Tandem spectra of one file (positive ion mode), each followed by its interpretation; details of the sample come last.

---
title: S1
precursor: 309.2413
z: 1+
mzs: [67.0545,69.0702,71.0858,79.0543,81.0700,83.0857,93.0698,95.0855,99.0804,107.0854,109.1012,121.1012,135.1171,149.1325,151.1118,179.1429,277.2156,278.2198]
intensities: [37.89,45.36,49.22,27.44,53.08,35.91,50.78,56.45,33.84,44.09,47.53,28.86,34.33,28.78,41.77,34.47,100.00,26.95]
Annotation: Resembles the [M+H]+ spectrum of FA 18:3;O (m/z 295.2268); the precursor differs by +CH2. So [M+H]+ of C19H32O3. Likely change: one more CH2 (methylated form or homolog). The formula is firmer than the structure. Eluted at 5.6 min.
Annotated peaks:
  67.0545 C5H7+
  69.0702 C5H9+
  71.0858 C5H11+
  79.0543 C6H7+
  81.0700 C6H9+
  83.0857 C6H11+
  93.0698 C7H9+
  95.0855 C7H11+
  99.0804 C6H11O+
  107.0854 C8H11+
  109.1012 C8H13+
  121.1012 C9H13+
  135.1171 C10H15+
  149.1325 C11H17+
  151.1118 C10H15O+
  179.1429 C12H19O+
  277.2156 C18H29O2+

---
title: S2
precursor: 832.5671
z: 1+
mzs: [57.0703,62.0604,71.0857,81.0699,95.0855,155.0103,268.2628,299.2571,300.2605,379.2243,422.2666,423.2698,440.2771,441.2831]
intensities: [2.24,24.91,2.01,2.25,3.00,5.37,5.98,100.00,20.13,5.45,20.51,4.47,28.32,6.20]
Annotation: Unknown. Eluted at 5.0 min.

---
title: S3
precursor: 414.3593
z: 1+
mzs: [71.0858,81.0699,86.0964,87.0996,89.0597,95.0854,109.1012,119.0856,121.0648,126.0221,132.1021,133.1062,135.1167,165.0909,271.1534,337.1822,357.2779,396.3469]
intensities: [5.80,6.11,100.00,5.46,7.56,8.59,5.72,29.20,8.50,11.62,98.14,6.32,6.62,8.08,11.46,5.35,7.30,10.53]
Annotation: Ion formula C24H48NO4+; adduct and structure open. Class: Carboxylic acids and derivatives. Eluted at 5.5 min.
Annotated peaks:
  71.0858 C5H11+
  81.0699 C6H9+
  86.0964 C5H12N+
  95.0854 C7H11+
  109.1012 C8H13+
  119.0856 C9H11+
  121.0648 C8H9O+
  132.1021 C6H14NO2+
  135.1167 C10H15+
  165.0909 C10H13O2+
  396.3469 C24H46NO3+

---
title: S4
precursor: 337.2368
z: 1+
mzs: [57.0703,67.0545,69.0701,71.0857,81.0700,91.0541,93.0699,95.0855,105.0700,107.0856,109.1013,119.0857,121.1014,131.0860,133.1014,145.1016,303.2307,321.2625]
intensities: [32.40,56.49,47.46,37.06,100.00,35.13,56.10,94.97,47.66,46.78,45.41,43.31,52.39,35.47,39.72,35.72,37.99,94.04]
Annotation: Ion formula C20H33O4+; adduct and structure open. Eluted at 5.2 min.
Possible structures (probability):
  Prostaglandin A1, CCCCCC(O)C=CC1C=CC(=O)C1CCCCCCC(=O)O as [M+H]+: 19%
  Prostaglandin H1, CCCCCC(O)C=CC1C2CC(OO2)C1CCCCCCC(=O)O as [M+H-H2O]+: 4%
  something else: 77%
Annotated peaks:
  57.0703 C4H9+
  67.0545 C5H7+
  69.0701 C5H9+
  71.0857 C5H11+
  81.0700 C6H9+
  91.0541 C7H7+
  93.0699 C7H9+
  95.0855 C7H11+
  105.0700 C8H9+
  107.0856 C8H11+
  109.1013 C8H13+
  119.0857 C9H11+
  121.1014 C9H13+
  131.0860 C10H11+
  133.1014 C10H13+
  145.1016 C11H13+

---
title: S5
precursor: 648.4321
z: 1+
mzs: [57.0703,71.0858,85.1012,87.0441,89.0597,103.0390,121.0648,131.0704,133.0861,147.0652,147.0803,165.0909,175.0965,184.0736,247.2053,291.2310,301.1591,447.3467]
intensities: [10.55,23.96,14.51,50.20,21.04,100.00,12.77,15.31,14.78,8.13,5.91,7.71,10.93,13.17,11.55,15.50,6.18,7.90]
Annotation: Likely formula C33H58O11 ([M+NH4]+, ion C33H62NO11+). Class: Phenol ethers. Eluted at 5.4 min.
Possible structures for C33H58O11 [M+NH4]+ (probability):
  CCCCCCCCCc1ccc(OCCOCCOCCOCCOCCOCCOCCOCCOCC(=O)O)cc1 (in silico): 11%
  CCC(C)CCC(CC)c1ccc(OCCOCCOCCOCCOCCOCCOCCOCCOCC(=O)O)cc1: 5%
  something else: 84%
Annotated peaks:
  57.0703 C4H9+
  71.0858 C5H11+
  85.1012 C6H13+
  87.0441 C4H7O2+
  89.0597 C4H9O2+
  103.0390 C4H7O3+
  121.0648 C8H9O+
  131.0704 C6H11O3+
  133.0861 C6H13O3+
  147.0652 C6H11O4+
  147.0803 C10H11O+
  165.0909 C10H13O2+
  175.0965 C8H15O4+
  184.0736 C9H12O4+•
  247.2053 C17H27O+
  291.2310 C19H31O2+
  301.1591 C22H21O+

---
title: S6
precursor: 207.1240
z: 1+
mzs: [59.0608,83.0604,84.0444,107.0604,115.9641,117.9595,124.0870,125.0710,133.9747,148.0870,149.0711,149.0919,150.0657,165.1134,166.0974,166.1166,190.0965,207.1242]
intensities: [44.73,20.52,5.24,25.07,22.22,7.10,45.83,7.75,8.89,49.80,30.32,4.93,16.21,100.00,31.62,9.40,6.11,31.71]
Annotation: Ion formula C10H15N4O+; adduct and structure open. Eluted at 7.8 min.
Annotated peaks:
  59.0608 C2H7N2+
  83.0604 C4H7N2+
  84.0444 C4H6NO+
  107.0604 C6H7N2+
  124.0870 C6H10N3+
  125.0710 C6H9N2O+
  148.0870 C8H10N3+
  149.0711 C8H9N2O+
  150.0657 C7H8N3O+
  165.1134 C8H13N4+
  166.0974 C8H12N3O+
  190.0965 C10H12N3O+
  207.1242 C10H15N4O+ (precursor)

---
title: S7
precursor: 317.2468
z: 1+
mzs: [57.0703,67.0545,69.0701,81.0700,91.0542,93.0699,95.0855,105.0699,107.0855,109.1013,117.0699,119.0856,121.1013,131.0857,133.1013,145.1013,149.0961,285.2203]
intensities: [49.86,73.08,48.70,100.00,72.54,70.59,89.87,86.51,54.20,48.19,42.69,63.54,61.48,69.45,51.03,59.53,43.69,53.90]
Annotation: Level 3: related to the [M+H]+ ion of 6-pentadeca-1,3,6,9-tetraenyloxan-2-one, CCCCCC=CCC=CCC=CC=CC1CCCC(=O)O1, with +CH2 (+14.0157 Da). Ion C21H33O2+, neutral C21H32O2. Most simply one more CH2 (methylated form or homolog), position undetermined. The link is tentative. Eluted at 5.6 min.
Annotated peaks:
  57.0703 C4H9+
  67.0545 C5H7+
  69.0701 C5H9+
  81.0700 C6H9+
  91.0542 C7H7+
  93.0699 C7H9+
  95.0855 C7H11+
  105.0699 C8H9+
  107.0855 C8H11+
  109.1013 C8H13+
  117.0699 C9H9+
  119.0856 C9H11+
  121.1013 C9H13+
  131.0857 C10H11+
  133.1013 C10H13+
  145.1013 C11H13+
  149.0961 C10H13O+
  285.2203 C20H29O+

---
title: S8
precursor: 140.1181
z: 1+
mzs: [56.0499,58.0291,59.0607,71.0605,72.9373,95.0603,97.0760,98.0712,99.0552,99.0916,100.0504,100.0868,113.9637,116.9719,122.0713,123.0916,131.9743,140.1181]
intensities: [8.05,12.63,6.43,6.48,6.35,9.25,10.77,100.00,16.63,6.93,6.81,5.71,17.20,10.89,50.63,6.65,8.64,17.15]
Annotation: Likely formula C7H13N3 ([M+H]+, ion C7H14N3+). Eluted at 5.8 min.
Annotated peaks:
  56.0499 C3H6N+
  59.0607 C2H7N2+
  71.0605 C3H7N2+
  95.0603 C5H7N2+
  97.0760 C5H9N2+
  98.0712 C4H8N3+
  99.0916 C5H11N2+
  100.0868 C4H10N3+
  123.0916 C7H11N2+
  140.1181 C7H14N3+ (precursor)

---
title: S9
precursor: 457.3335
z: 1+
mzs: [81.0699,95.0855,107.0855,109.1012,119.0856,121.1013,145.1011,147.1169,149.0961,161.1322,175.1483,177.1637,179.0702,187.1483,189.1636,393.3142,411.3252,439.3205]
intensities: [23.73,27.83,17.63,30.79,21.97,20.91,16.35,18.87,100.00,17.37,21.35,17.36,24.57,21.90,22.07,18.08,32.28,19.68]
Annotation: Likely formula C29H44O4 ([M+H]+, ion C29H45O4+). Eluted at 5.2 min.
Possible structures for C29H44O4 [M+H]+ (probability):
  30-Norhederagenin, C=C1CCC2(C(=O)O)CCC3(C)C(=CCC4C5(C)CCC(O)C(C)(CO)C5CCC43C)C2C1: 11%
  CC(C)=CCCC1=C2C(CC3(C)C2CC(O)C2C4(C)CCC(O)C(C)C4CCC23C)OC1=O: 4%
  something else: 85%
Annotated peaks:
  81.0699 C6H9+
  95.0855 C7H11+
  107.0855 C8H11+
  109.1012 C8H13+
  119.0856 C9H11+
  121.1013 C9H13+
  145.1011 C11H13+
  147.1169 C11H15+
  149.0961 C10H13O+
  161.1322 C12H17+
  175.1483 C13H19+
  177.1637 C13H21+
  179.0702 C10H11O3+
  187.1483 C14H19+
  189.1636 C14H21+
  393.3142 C28H41O+
  411.3252 C28H43O2+
  439.3205 C29H43O3+

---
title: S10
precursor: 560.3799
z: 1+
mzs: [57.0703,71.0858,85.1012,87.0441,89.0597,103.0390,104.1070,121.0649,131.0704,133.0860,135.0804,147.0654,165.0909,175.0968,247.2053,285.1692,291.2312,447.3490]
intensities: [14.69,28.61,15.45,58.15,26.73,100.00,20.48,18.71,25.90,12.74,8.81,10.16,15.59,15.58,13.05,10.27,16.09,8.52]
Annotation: Ion formula C29H54NO9+; adduct and structure open. Eluted at 5.5 min.
Annotated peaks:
  57.0703 C4H9+
  71.0858 C5H11+
  85.1012 C6H13+
  87.0441 C4H7O2+
  89.0597 C4H9O2+
  103.0390 C4H7O3+
  121.0649 C8H9O+
  131.0704 C6H11O3+
  133.0860 C6H13O3+
  135.0804 C9H11O+
  147.0654 C6H11O4+
  165.0909 C10H13O2+
  175.0968 C8H15O4+
  247.2053 C17H27O+
  285.1692 C15H25O5+
  291.2312 C19H31O2+
  447.3490 C28H47O4+

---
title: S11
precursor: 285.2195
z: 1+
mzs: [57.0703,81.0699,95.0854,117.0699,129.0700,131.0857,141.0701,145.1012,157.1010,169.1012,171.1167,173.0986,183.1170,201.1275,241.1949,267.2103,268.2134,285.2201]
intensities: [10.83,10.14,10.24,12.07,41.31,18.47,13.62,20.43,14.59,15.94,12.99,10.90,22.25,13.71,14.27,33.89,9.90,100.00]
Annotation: Ion formula C20H29O+; adduct and structure open. Eluted at 5.3 min.
Annotated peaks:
  57.0703 C4H9+
  81.0699 C6H9+
  95.0854 C7H11+
  117.0699 C9H9+
  129.0700 C10H9+
  131.0857 C10H11+
  141.0701 C11H9+
  145.1012 C11H13+
  157.1010 C12H13+
  169.1012 C13H13+
  171.1167 C13H15+
  183.1170 C14H15+
  201.1275 C14H17O+
  241.1949 C18H25+
  267.2103 C20H27+
  285.2201 C20H29O+ (precursor)

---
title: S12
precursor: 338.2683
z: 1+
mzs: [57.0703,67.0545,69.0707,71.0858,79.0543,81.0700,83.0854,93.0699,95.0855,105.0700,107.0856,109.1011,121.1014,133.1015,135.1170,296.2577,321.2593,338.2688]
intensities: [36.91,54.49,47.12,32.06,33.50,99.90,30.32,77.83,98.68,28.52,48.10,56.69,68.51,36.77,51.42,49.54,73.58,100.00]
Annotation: Ion formula C20H36NO3+; adduct and structure open. Eluted at 5.4 min.
Annotated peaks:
  57.0703 C4H9+
  67.0545 C5H7+
  69.0707 C5H9+
  71.0858 C5H11+
  79.0543 C6H7+
  81.0700 C6H9+
  83.0854 C6H11+
  93.0699 C7H9+
  95.0855 C7H11+
  105.0700 C8H9+
  107.0856 C8H11+
  109.1011 C8H13+
  121.1014 C9H13+
  133.1015 C10H13+
  135.1170 C10H15+
  296.2577 C18H34NO2+
  338.2688 C20H36NO3+ (precursor)

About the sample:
Sample origin: Mus musculus
Mass spectrometer: Q-Exactive
Preparation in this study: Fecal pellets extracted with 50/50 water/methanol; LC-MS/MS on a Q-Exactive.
Medium: high-fat diet
Treatment: intermittent hypoxia (IHH)
Extract: 50/50 water/methanol
Setting: In chamber
Dose: 8 weeks
Material: feces
Cage: 1
Genotype: LDLR knockout
Time: collection 13
Latitude and longitude as deposited: 32.84 N, 117.26 W
Data set: Mouse Fecal Metabolites
